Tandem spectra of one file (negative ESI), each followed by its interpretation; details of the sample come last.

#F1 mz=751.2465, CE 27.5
[59.0139,10] "C2H3O2-"
[67.0191,4] "C4H3O-"
[71.0139,5] "C3H3O2-"
[73.0295,5] "C3H5O2-"
[85.0296,13] "C4H5O2-"
[87.0087,9] "C3H3O3-"
[93.0347,29] "C6H5O-"
[96.9603,5]
[101.0247,3]
[111.0452,5] "C6H7O2-"
[173.0458,14] "C7H9O5-"
[191.0563,100] "C7H11O6-"
[192.0598,6]
[229.0508,4]
[515.1927,11] "C27H31O10-"
[533.2025,3]
[707.2565,35] "C34H43O16- (loss of CO2)"
[708.2589,8]
What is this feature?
Best ion formula, uncertain: C35H43O18-.

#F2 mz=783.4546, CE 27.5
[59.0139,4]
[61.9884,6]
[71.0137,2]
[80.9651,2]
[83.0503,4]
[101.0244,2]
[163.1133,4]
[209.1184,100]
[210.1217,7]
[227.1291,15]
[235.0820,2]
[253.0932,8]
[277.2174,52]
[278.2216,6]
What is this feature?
Not annotated.

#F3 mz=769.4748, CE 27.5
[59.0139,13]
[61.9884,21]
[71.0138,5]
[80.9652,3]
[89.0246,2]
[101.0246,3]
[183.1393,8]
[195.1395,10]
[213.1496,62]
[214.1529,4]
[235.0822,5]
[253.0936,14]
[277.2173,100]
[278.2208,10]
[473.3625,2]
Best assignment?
Unassigned.

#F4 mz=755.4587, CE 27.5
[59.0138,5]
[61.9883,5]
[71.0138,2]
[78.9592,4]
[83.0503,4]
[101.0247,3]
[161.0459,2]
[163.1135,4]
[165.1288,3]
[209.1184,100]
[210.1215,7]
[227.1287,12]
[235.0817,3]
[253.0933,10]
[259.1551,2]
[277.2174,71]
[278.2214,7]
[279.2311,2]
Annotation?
No annotation.

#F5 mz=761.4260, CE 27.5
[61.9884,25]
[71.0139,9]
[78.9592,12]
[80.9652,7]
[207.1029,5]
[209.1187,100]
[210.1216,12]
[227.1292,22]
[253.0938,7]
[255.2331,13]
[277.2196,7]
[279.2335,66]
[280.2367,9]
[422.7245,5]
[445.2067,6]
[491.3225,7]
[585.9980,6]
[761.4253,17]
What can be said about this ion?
Unassigned.

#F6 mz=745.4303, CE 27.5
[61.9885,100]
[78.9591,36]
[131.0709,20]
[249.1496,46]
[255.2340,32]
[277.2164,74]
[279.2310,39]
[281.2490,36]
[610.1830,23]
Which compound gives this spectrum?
No annotation.

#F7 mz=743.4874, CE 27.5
[78.9592,39] "O3P-"
[103.9806,10]
[152.9958,37] "C3H6O5P-"
[253.2176,42] "C16H29O2-"
[255.2329,35] "C16H31O2-"
[277.2179,30] "C18H29O2-"
[279.2329,98] "C18H31O2-"
[280.2359,10]
[366.6684,10]
[484.3116,12]
[507.2732,100] "C24H44O9P-"
[508.2787,11]
[711.5421,14]
[722.0397,11]
[743.4855,52] "precursor"
Best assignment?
PG 34:3, C40H73O10P, [M-H]-; phosphatidylglycerol (or its isomer BMP) by its class-specific fragments.

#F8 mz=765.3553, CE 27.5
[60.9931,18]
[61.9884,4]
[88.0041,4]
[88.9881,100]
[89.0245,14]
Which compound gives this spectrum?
No confident match or formula.

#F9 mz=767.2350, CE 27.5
[61.9884,49]
[71.0139,26] "C3H3O2-"
[96.9602,9]
[115.0039,36] "C4H3O4-"
[117.0348,30] "C8H5O-"
[119.0504,85] "C8H7O-"
[145.0297,100] "C9H5O2-"
[163.0403,77] "C9H7O3-"
[210.0688,14] "C14H10O2-•"
[211.0766,51] "C14H11O2-"
[219.0664,9] "C12H11O4-"
[237.0764,13] "C12H13O5-"
[335.0775,28] "C16H15O8-"
[383.1138,85] "C21H19O7-"
[384.1171,11]
[409.1144,20] "C19H21O10-"
[555.1511,35] "C28H27O12-"
[767.2324,9] "precursor"
Identity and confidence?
The ion is C42H39O14-.

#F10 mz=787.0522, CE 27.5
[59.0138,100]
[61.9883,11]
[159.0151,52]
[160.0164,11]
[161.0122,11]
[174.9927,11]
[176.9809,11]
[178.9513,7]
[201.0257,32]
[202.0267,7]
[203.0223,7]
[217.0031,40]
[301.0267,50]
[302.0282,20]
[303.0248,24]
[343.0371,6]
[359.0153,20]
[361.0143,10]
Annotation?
Unknown.

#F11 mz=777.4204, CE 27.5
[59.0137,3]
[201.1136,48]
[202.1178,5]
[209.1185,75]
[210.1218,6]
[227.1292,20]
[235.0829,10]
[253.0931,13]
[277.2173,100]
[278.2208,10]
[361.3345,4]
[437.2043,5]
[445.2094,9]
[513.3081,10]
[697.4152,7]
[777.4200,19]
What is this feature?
No confident match or formula.

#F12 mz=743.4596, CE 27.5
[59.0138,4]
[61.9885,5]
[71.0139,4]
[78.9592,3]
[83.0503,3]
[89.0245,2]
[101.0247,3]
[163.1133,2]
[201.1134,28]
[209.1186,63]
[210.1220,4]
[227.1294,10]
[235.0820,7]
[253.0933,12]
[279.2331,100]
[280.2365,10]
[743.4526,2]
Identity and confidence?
No annotation.

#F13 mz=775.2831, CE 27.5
[93.0347,23] "C6H5O-"
[96.9603,17]
[122.0375,16] "C7H6O2-•"
[137.0246,18] "C7H5O3-"
[149.0245,25] "C8H5O3-"
[150.0325,96] "C8H6O3-•"
[151.0039,11]
[165.0558,100] "C9H9O3-"
[166.0273,32] "C8H6O4-•"
[173.0455,15] "C7H9O5-"
[181.0508,42] "C9H9O4-"
[191.0563,30] "C7H11O6-"
[195.0665,67] "C10H11O4-"
[417.1557,57] "C22H25O8-"
[565.2081,64] "C31H33O10-"
[566.2119,15]
[613.2302,42] "C32H37O12- (loss of C6H10O5)"
[614.2333,10]
Which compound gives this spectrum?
Likely formula C38H48O17 ([M-H]-, ion C38H47O17-).

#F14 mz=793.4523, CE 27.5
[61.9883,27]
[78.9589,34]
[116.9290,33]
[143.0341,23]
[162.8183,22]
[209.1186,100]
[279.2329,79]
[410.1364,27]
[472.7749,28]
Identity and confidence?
Unassigned.

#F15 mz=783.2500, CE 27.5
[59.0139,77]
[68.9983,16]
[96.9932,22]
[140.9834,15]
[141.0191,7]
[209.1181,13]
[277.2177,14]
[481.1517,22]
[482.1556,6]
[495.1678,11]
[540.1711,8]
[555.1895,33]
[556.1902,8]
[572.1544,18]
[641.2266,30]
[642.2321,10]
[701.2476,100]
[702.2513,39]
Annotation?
Unassigned.

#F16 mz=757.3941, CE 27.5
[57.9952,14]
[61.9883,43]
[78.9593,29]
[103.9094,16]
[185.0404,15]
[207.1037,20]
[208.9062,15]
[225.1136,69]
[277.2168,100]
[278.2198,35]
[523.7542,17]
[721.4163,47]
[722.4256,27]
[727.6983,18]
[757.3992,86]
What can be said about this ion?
No confident match or formula.

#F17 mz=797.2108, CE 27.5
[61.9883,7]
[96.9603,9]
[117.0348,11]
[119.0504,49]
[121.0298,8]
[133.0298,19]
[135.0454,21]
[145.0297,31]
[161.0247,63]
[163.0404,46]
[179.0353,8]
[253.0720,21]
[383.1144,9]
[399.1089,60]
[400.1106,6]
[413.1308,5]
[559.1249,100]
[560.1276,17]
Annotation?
Unknown.

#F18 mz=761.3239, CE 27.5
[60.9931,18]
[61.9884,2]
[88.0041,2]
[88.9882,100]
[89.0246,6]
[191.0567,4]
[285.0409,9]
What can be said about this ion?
No annotation.

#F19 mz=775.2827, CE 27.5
[93.0347,23] "C6H5O-"
[96.9603,16]
[122.0376,14] "C7H6O2-•"
[137.0246,19] "C7H5O3-"
[149.0246,26] "C8H5O3-"
[150.0324,92] "C8H6O3-•"
[151.0039,11]
[165.0558,100] "C9H9O3-"
[166.0274,31] "C8H6O4-•"
[173.0456,17] "C7H9O5-"
[181.0508,40] "C9H9O4-"
[191.0561,31] "C7H11O6-"
[195.0665,58] "C10H11O4-"
[417.1554,53] "C22H25O8-"
[565.2081,63] "C31H33O10-"
[566.2120,11]
[613.2301,40] "C32H37O12- (loss of C6H10O5)"
[614.2318,11]
Which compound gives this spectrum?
Likely formula C38H48O17 ([M-H]-, ion C38H47O17-).

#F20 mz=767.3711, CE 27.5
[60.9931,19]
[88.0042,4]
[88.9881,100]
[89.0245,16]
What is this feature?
Not annotated.

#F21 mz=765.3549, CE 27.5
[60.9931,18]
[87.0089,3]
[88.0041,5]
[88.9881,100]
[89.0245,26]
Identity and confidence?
Unknown.

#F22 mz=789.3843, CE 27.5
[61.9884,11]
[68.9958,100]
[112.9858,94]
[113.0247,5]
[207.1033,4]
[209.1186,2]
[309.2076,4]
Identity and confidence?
No confident match or formula.

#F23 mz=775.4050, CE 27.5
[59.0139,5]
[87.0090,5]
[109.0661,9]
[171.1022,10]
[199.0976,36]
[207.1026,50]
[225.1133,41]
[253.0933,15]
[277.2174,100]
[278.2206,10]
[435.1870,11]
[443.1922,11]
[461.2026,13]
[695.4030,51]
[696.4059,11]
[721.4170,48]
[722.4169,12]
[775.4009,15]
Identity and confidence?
No confident match or formula.

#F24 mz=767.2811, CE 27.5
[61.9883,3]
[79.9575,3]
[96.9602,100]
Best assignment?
Not annotated.

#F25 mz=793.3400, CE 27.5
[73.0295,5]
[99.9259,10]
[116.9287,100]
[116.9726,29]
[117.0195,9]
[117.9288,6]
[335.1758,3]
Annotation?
Not annotated.

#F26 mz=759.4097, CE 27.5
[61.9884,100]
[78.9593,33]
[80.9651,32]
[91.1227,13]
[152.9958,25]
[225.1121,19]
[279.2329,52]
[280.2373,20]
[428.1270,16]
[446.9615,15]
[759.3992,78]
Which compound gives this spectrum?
No annotation.

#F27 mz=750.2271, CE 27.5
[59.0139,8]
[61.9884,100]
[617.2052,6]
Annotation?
No confident match or formula.

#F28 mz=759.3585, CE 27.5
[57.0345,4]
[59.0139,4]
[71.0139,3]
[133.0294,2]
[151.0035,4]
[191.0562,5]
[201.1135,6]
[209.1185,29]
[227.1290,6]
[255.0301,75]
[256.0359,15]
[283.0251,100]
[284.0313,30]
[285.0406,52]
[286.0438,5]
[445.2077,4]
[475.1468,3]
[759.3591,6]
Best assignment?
Unassigned.

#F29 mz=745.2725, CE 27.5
[96.9603,8]
[121.0297,13] "C7H5O2-"
[122.0377,17] "C7H6O2-•"
[135.0456,10] "C8H7O2-"
[136.0167,23] "C7H4O3-•"
[149.0245,28] "C8H5O3-"
[150.0324,95] "C8H6O3-•"
[151.0403,26] "C8H7O3-"
[165.0558,100] "C9H9O3-"
[166.0273,15] "C8H6O4-•"
[181.0508,20] "C9H9O4-"
[191.0562,12] "C7H11O6-"
[195.0665,65] "C10H11O4-"
[357.1350,9] "C20H21O6-"
[387.1452,51] "C21H23O7-"
[535.1976,64] "C30H31O9-"
[536.2000,12]
[583.2189,40] "C31H35O11- (loss of C6H10O5)"
Which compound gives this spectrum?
Likely formula C37H46O16 ([M-H]-, ion C37H45O16-).

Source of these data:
Source given for the study: Juncus setchuensis
Acquired on: Q Exactive
Title: Reference metabolome of Juncus setchuensis, several tissues, redundant spectra removed
